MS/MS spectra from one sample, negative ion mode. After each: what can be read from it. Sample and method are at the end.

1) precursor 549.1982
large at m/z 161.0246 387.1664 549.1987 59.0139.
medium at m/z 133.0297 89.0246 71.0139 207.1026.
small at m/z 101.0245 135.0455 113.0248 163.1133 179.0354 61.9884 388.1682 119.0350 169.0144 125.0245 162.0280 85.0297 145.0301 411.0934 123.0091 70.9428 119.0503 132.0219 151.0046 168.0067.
Composition C27H33O12-; not identified further. Class: Fatty Acyls. (p = 1.00). Collision energy 27.5.
Peaks: 59.0139: C2H3O2-; 71.0139: C3H3O2-; 89.0246: C3H5O3-; 101.0245: C4H5O3-; 133.0297: C8H5O2-; 135.0455: C8H7O2-; 161.0246: C9H5O3-; 207.1026: C12H15O3-; 387.1664: C18H27O9-; 549.1987: C27H33O12- precursor

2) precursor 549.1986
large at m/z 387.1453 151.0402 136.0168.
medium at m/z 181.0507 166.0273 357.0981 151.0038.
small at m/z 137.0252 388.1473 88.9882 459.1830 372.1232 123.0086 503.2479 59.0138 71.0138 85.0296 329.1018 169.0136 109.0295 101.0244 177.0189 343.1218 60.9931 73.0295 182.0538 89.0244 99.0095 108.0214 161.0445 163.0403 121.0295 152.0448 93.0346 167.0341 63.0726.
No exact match. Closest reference: Symplocosin, COc1cc(C2OCC3C(c4ccc(OC5OC(CO)C(O)C(O)C5O)c(OC)c4)OCC23)ccc1O ([M-H]- 519.1872), shifted by +30.0106 (+CH2O). Likely C27H34O12, observed as [M-H]-. The scaffold is a hypothesis. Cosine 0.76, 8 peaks. Collision energy 27.5.
Peaks: 71.0138: C3H3O2-; 101.0244: C4H5O3-; 136.0168: C7H4O3-•; 137.0252: C7H5O3-; 151.0402: C8H7O3-; 166.0273: C8H6O4-•; 181.0507: C9H9O4-; 387.1453: C21H23O7-

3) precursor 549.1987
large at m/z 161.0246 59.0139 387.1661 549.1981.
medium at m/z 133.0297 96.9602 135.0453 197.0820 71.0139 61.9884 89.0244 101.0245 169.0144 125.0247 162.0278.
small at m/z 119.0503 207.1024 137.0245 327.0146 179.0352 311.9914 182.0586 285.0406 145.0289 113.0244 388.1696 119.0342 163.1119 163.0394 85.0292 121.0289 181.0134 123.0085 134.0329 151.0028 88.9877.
Composition C27H33O12-; not identified further. (p = 1.00). Collision energy 27.5.
Peaks: 59.0139: C2H3O2-; 71.0139: C3H3O2-; 89.0244: C3H5O3-; 101.0245: C4H5O3-; 113.0244: C5H5O3-; 119.0503: C8H7O-; 125.0247: C6H5O3-; 133.0297: C8H5O2-; 135.0453: C8H7O2-; 137.0245: C7H5O3-; 145.0289: C9H5O2-; 161.0246: C9H5O3-; 169.0144: C7H5O5-; 179.0352: C9H7O4-; 197.0820: C10H13O4-; 207.1024: C12H15O3-; 285.0406: C15H9O6-; 387.1661: C18H27O9-; 549.1981: C27H33O12- precursor

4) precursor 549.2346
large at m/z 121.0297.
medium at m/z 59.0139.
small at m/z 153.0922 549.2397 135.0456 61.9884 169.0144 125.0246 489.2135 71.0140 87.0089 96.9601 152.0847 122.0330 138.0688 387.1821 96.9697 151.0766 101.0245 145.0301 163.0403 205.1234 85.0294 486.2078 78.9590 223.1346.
Tentative composition C28H37O11-. (p = 0.68). Collision energy 27.5.
Peaks: 59.0139: C2H3O2-; 121.0297: C7H5O2-; 153.0922: C9H13O2-; 549.2397: C28H37O11- precursor

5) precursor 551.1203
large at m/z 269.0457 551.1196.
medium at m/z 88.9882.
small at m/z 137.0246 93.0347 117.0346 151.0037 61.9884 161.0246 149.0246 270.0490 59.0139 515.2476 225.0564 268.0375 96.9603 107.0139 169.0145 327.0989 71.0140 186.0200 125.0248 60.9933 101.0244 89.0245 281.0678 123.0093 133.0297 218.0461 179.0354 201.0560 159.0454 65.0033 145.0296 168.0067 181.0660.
Ion C28H23O12-, likely [M-H]- of C28H24O12; structure open. (p = 0.98). Collision energy 27.5.
Peaks: 88.9882: C2HO4-; 93.0347: C6H5O-; 117.0346: C8H5O-; 137.0246: C7H5O3-; 149.0246: C8H5O3-; 161.0246: C9H5O3-; 269.0457: C15H9O5-; 551.1196: C28H23O12- precursor

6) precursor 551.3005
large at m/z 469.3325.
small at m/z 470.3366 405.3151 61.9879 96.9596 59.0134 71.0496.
Unknown. Collision energy 27.5.

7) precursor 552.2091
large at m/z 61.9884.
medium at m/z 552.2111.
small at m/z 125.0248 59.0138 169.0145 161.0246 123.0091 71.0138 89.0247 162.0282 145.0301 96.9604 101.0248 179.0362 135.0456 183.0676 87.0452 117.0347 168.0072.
Level 4: C26H34NO12-. Collision energy 27.5.
Peaks: 59.0138: C2H3O2-; 125.0248: C6H5O3-; 552.2111: C26H34NO12- precursor

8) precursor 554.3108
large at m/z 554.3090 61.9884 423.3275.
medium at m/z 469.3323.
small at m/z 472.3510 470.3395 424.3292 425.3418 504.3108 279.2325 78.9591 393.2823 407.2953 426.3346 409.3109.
No confident match or formula. Collision energy 27.5.

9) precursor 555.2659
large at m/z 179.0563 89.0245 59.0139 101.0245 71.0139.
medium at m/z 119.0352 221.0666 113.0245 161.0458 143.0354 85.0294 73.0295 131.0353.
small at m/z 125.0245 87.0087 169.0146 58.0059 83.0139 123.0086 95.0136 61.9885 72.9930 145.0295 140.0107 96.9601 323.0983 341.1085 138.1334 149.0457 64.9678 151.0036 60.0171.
Composition C24H43O14-; not identified further. (p = 0.99). Collision energy 27.5.
Peaks: 59.0139: C2H3O2-; 71.0139: C3H3O2-; 73.0295: C3H5O2-; 83.0139: C4H3O2-; 85.0294: C4H5O2-; 87.0087: C3H3O3-; 89.0245: C3H5O3-; 101.0245: C4H5O3-; 113.0245: C5H5O3-; 119.0352: C4H7O4-; 125.0245: C6H5O3-; 131.0353: C5H7O4-; 143.0354: C6H7O4-; 161.0458: C6H9O5-; 169.0146: C7H5O5-; 179.0563: C6H11O6-; 221.0666: C8H13O7-

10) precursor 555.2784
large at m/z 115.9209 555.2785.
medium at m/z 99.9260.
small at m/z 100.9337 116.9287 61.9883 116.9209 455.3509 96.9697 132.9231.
No annotation. Collision energy 27.5.

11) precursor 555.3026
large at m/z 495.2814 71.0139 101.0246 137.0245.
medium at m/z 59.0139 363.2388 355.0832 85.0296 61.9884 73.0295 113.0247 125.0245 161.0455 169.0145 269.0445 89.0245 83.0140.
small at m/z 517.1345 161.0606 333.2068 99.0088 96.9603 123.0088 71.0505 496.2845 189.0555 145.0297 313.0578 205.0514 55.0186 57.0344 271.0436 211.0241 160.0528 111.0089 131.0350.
Composition C25H47O13-; not identified further. Class: Fatty Acyls. (p = 1.00). Collision energy 27.5.
Peaks: 59.0139: C2H3O2-; 71.0139: C3H3O2-; 71.0505: C4H7O-; 73.0295: C3H5O2-; 83.0140: C4H3O2-; 85.0296: C4H5O2-; 89.0245: C3H5O3-; 99.0088: C4H3O3-; 101.0246: C4H5O3-; 113.0247: C5H5O3-; 125.0245: C6H5O3-; 137.0245: C7H5O3-; 145.0297: C9H5O2-; 161.0455: C6H9O5-; 161.0606: C10H9O2-; 169.0145: C7H5O5-; 189.0555: C11H9O3-; 363.2388: C18H35O7-; 495.2814: C23H43O11- (loss of C2H4O2)

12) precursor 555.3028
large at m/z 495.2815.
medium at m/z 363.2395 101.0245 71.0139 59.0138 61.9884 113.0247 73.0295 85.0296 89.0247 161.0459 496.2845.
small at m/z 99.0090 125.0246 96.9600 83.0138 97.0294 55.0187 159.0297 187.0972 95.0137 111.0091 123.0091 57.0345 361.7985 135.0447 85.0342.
Composition C25H47O13-; not identified further. Class: Fatty Acyls. (p = 1.00). Collision energy 27.5.
Peaks: 59.0138: C2H3O2-; 71.0139: C3H3O2-; 73.0295: C3H5O2-; 83.0138: C4H3O2-; 85.0296: C4H5O2-; 89.0247: C3H5O3-; 99.0090: C4H3O3-; 101.0245: C4H5O3-; 113.0247: C5H5O3-; 125.0246: C6H5O3-; 161.0459: C6H9O5-; 363.2395: C18H35O7-; 495.2815: C23H43O11- (loss of C2H4O2)

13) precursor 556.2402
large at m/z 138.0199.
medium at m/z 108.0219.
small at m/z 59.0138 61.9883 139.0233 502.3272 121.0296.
Ion C26H38NO12-; neutral C26H39NO12, RDBE 8; structure open. Collision energy 27.5.
Peaks: 59.0138: C2H3O2-; 138.0199: C6H4NO3-

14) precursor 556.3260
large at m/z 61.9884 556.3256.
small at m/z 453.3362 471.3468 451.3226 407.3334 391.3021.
No annotation. Collision energy 27.5.

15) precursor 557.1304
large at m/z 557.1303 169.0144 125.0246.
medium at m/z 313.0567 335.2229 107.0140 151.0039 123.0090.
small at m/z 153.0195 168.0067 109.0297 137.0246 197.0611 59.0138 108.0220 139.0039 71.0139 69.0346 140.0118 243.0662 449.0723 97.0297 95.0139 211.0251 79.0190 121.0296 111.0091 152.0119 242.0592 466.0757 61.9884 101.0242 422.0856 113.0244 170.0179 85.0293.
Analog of Resveratrol 4'-(6-galloylglucoside) (O=C(OCC1OC(Oc2ccc(C=Cc3cc(O)cc(O)c3)cc2)C(O)C(O)C1O)c1cc(O)c(O)c(O)c1); mass difference +15.9949, +O. Formula C27H26O13, [M-H]-. The link is tentative. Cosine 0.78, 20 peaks. Collision energy 27.5.
Peaks: 59.0138: C2H3O2-; 69.0346: C4H5O-; 71.0139: C3H3O2-; 79.0190: C5H3O-; 85.0293: C4H5O2-; 95.0139: C5H3O2-; 97.0297: C5H5O2-; 101.0242: C4H5O3-; 111.0091: C5H3O3-; 113.0244: C5H5O3-; 125.0246: C6H5O3-; 137.0246: C7H5O3-; 153.0195: C7H5O4-; 169.0144: C7H5O5-; 211.0251: C9H7O6-; 243.0662: C14H11O4-; 313.0567: C13H13O9-; 557.1303: C27H25O13- precursor

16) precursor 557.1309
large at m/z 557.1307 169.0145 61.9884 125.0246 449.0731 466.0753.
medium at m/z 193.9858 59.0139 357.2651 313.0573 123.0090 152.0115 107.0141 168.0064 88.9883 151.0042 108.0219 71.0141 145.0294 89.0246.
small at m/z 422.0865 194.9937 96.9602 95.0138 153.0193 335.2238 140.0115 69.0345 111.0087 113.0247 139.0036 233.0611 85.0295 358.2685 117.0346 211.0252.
Composition C27H25O13-; not identified further. (p = 1.00). Collision energy 27.5.
Peaks: 59.0139: C2H3O2-; 69.0345: C4H5O-; 71.0141: C3H3O2-; 85.0295: C4H5O2-; 88.9883: C2HO4-; 89.0246: C3H5O3-; 95.0138: C5H3O2-; 108.0219: C6H4O2-•; 111.0087: C5H3O3-; 113.0247: C5H5O3-; 117.0346: C8H5O-; 125.0246: C6H5O3-; 145.0294: C9H5O2-; 152.0115: C7H4O4-•; 153.0193: C7H5O4-; 168.0064: C7H4O5-•; 169.0145: C7H5O5-; 211.0252: C9H7O6-; 233.0611: C16H9O2-; 313.0573: C13H13O9-; 422.0865: C19H18O11-•; 449.0731: C20H17O12-; 466.0753: C20H18O13-•; 557.1307: C27H25O13- precursor

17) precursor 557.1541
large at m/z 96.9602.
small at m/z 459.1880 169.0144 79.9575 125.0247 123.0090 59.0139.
Unassigned. Collision energy 27.5.

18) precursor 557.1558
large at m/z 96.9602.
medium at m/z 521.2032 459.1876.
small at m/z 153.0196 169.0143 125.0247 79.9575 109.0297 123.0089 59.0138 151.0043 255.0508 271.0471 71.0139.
No confident match or formula. Collision energy 27.5.

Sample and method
Species named by the depositors: Punica granatum
Mass spectrometer: Q Exactive
Data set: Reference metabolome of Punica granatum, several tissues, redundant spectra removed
